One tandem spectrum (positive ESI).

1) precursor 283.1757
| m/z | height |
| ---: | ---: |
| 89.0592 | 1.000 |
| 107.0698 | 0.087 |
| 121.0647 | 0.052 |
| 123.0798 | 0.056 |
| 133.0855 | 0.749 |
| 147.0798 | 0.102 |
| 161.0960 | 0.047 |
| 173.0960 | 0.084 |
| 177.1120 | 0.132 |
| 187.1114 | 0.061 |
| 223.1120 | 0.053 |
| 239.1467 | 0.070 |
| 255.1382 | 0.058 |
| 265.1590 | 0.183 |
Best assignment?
Level 3: C12H26O7 | [M+H]+ | Hexaethylene glycol or isomer | OCCOCCOCCOCCOCCOCCO. Compound class: Organooxygen compounds. Eluted at 6 s.
Peak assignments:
- 89.0592 C4H9O2+
- 133.0855 C6H13O3+
- 177.1120 C8H17O4+

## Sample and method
Source given for the study: environmental samples
Instrument: LTQ Orbitrap Elite
Study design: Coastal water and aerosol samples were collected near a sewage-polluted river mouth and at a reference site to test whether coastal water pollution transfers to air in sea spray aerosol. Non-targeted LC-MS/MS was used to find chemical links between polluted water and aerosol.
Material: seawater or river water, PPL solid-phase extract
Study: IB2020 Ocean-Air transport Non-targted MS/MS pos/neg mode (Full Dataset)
